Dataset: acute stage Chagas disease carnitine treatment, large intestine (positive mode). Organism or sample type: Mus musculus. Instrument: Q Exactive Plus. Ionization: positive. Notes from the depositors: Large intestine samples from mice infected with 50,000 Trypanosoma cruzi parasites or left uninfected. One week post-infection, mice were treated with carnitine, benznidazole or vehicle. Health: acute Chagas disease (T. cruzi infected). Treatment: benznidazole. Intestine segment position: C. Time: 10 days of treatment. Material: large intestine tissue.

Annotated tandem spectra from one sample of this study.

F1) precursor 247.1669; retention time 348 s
55.0548  42 = C4H7+ (C8H12N6 lost)
57.0706  40
67.0549  124 = C5H7+ (C7H12N6 lost)
69.0704  61 = C5H9+ (C7H10N6 lost)
70.0658  23
72.0814  38
79.0547  109 = C6H7+ (C6H12N6 lost)
81.0704  115 = C6H9+ (C6H10N6 lost)
83.0861  35
84.0812  46 = C5H10N+ (C7H9N5 lost)
91.0543  68 = C7H7+ (C5H12N6 lost)
93.0703  130 = C7H9+ (C5H10N6 lost)
95.0858  134 = C7H11+ (C5H8N6 lost)
105.0700  69 = C8H9+ (C4H10N6 lost)
107.0857  76 = C8H11+ (C4H8N6 lost)
109.1014  59 = C8H13+ (C4H6N6 lost)
119.0854  58
121.1010  92
124.0870  1000 = C6H10N3+ (C6H9N3 lost)
125.0905  75
133.1014  38
135.1167  81
148.0869  41 = C8H10N3+ (C4H9N3 lost)
245.2262  92
247.1693  68 = precursor
Interpretation: Composition C12H19N6+; not identified further.

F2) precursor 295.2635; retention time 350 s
55.0550  474 = C4H7+
57.0706  422 = C4H9+
58.0658  225
67.0549  876 = C5H7+
69.0705  680 = C5H9+
71.0861  380 = C5H11+
79.0547  316 = C6H7+
80.9484  360
81.0704  1000 = C6H9+
83.0497  121 = C5H7O+
83.0860  424 = C6H11+
84.0814  121
85.1016  127 = C6H13+
90.9771  564
91.0547  232 = C7H7+
93.0703  446 = C7H9+
95.0859  801 = C7H11+
97.0650  127 = C6H9O+ (C13H26O lost)
97.1015  316 = C7H13+ (C12H22O2 lost)
105.0699  216 = C8H9+ (C11H26O2 lost)
107.0858  288 = C8H11+ (C11H24O2 lost)
109.1014  436 = C8H13+ (C11H22O2 lost)
111.1171  166 = C8H15+ (C11H20O2 lost)
119.0858  174 = C9H11+ (C10H24O2 lost)
121.1015  297 = C9H13+ (C10H22O2 lost)
123.1170  139 = C9H15+ (C10H20O2 lost)
133.1010  206 = C10H13+ (C9H22O2 lost)
135.1171  225 = C10H15+ (C9H20O2 lost)
147.1169  134 = C11H15+ (C8H20O2 lost)
149.1330  214 = C11H17+ (C8H18O2 lost)
158.9646  134
161.1326  146 = C12H17+ (C7H18O2 lost)
245.2267  155 = C18H29+ (CH6O2 lost)
263.2369  214 = C18H31O+ (CH4O lost)
277.2157  280
279.2318  135 = C18H31O2+ (CH4 lost)
Interpretation: Level 4: C19H35O2+.

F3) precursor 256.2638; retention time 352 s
55.0550  83 = C4H7+
57.0706  202 = C4H9+ (C12H25NO lost)
67.0548  82 = C5H7+ (C11H27NO lost)
69.0704  119 = C5H9+ (C11H25NO lost)
70.0656  52 = C4H8N+ (C12H26O lost)
71.0496  32 = C4H7O+ (C12H27N lost)
71.0860  92 = C5H11+ (C11H23NO lost)
72.0812  38 = C4H10N+ (C12H24O lost)
72.9377  46
74.0605  58 = C3H8NO+ (C13H26 lost)
79.0546  32 = C6H7+ (C10H27NO lost)
81.0704  93 = C6H9+ (C10H25NO lost)
83.0859  93 = C6H11+ (C10H23NO lost)
84.0812  47 = C5H10N+ (C11H24O lost)
88.0760  147 = C4H10NO+ (C12H24 lost)
91.0544  33
93.0701  59 = C7H9+ (C9H25NO lost)
95.0858  121 = C7H11+ (C9H23NO lost)
97.1014  50 = C7H13+ (C9H21NO lost)
102.0916  79 = C5H12NO+ (C11H22 lost)
107.0856  51 = C8H11+ (C8H23NO lost)
109.1013  59 = C8H13+ (C8H21NO lost)
113.9637  36
114.0663  49
115.9639  39
121.1012  46 = C9H13+ (C7H21NO lost)
123.1169  33 = C9H15+ (C7H19NO lost)
135.1169  52 = C10H15+ (C6H19NO lost)
140.0681  94
147.1166  38
149.1320  39
219.2105  35
231.8995  37
233.8993  36
238.1001  35
256.2628  1000 = precursor
Interpretation: Composition C16H34NO+; not identified further.
Candidates, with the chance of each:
- 16% Palmitamide, CCCCCCCCCCCCCCCC(N)=O as [M+H]+
- 4% 2-methylidenepentadecanal, C=C(C=O)CCCCCCCCCCCCC as [M+NH4]+
- 80% none of these

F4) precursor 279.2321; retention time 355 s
55.0549  191 = C4H7+
56.9654  96
57.0705  218 = C4H9+
64.9780  95
67.0548  891 = C5H7+
69.0704  313 = C5H9+
71.0862  191 = C5H11+
79.0548  255 = C6H7+
80.9484  95
81.0704  1000 = C6H9+ (C12H22O2 lost)
83.0860  108 = C6H11+ (C12H20O2 lost)
84.0813  86
84.9601  686
91.0545  224 = C7H7+ (C11H24O2 lost)
93.0704  235 = C7H9+ (C11H22O2 lost)
95.0859  833 = C7H11+ (C11H20O2 lost)
97.1014  131 = C7H13+ (C11H18O2 lost)
105.0701  150 = C8H9+ (C10H22O2 lost)
107.0857  183 = C8H11+ (C10H20O2 lost)
109.1014  351 = C8H13+ (C10H18O2 lost)
115.9641  141
117.0701  112 = C9H9+ (C9H22O2 lost)
119.0852  92 = C9H11+ (C9H20O2 lost)
121.1014  167 = C9H13+ (C9H18O2 lost)
123.1168  213 = C9H15+ (C9H16O2 lost)
135.1166  83 = C10H15+ (C8H16O2 lost)
137.1328  93 = C10H17+ (C8H14O2 lost)
149.0231  502
188.8780  104
206.8882  133
229.9051  92
234.8835  93
239.8880  175
256.8944  86
257.8986  111
279.2307  366 = precursor
Interpretation: Composition C18H31O2+; not identified further.

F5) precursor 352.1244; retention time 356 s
55.0549  397 = C4H7+
57.0705  334 = C4H9+
60.0450  269 = C2H6NO+
67.0548  527 = C5H7+
69.0704  352 = C5H9+
70.0657  307 = C4H8N+
71.0861  361 = C5H11+
72.0813  1000 = C4H10N+
79.0548  258 = C6H7+
81.0704  605 = C6H9+
83.0497  139 = C5H7O+
83.0859  334 = C6H11+
84.0448  143 = C4H6NO+
84.0811  278 = C5H10N+
84.9598  200
86.0969  105 = C5H12N+
90.0916  223 = C4H12NO+
90.9770  216
91.0544  280 = C7H7+
93.0702  225 = C7H9+
95.0857  557 = C7H11+
101.0600  141 = C5H9O2+
105.0699  118 = C8H9+
107.0856  115 = C8H11+
109.1011  275 = C8H13+
111.0442  115 = C6H7O2+
114.0664  224
121.0284  368 = C7H5O2+
121.1011  135 = C9H13+
131.0853  108 = C10H11+
150.0550  95 = C8H8NO2+
151.0381  112
167.0336  264 = C8H7O4+ (C5H15NO6 lost)
184.0732  210 = C9H12O4+•
197.0440  107
274.0914  754 = C11H16NO7+ (C2H6O3 lost)
Interpretation: Best ion formula, uncertain: C13H22NO10+.

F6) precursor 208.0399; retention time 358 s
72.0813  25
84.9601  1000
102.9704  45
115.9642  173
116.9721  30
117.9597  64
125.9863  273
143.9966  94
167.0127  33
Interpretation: No annotation.

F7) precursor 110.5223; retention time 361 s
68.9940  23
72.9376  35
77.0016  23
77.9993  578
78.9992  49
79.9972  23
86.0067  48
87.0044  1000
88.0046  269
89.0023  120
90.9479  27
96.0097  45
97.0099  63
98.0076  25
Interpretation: No annotation.

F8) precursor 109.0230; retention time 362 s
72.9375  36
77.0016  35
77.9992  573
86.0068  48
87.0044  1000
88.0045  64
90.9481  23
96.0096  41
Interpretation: Unknown.

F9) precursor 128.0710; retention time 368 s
55.0186  52
55.0549  34 = C4H7+ (C2H3NO2 lost)
56.0502  35 = C3H6N+ (C3H4O2 lost)
57.0342  21 = C3H5O+ (C3H5NO lost)
57.0454  55
67.9354  34
71.0497  48
82.0656  199 = C5H8N+ (CH2O2 lost)
83.0607  25
84.0448  1000 = C4H6NO+ (C2H4O lost)
84.0812  96
84.9601  32
100.0759  25 = C5H10NO+ (CO lost)
110.0238  26
128.0707  93 = precursor
Interpretation: Level 3: related to the [M+H-H2O]+ ion of 5-aminopentanoate, NCCCCC(=O)O, with +CO (+27.9949 Da). (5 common, 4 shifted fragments) Ion formula C6H10NO2+. The scaffold is a hypothesis.

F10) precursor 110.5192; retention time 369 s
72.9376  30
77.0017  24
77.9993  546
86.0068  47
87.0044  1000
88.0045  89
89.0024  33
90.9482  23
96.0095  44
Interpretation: Unknown.

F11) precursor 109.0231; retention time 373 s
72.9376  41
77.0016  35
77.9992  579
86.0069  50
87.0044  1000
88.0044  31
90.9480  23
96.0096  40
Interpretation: No annotation.

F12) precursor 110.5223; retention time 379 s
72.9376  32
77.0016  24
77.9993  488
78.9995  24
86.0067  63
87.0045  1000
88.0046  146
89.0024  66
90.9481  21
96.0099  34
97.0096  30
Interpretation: Not annotated.
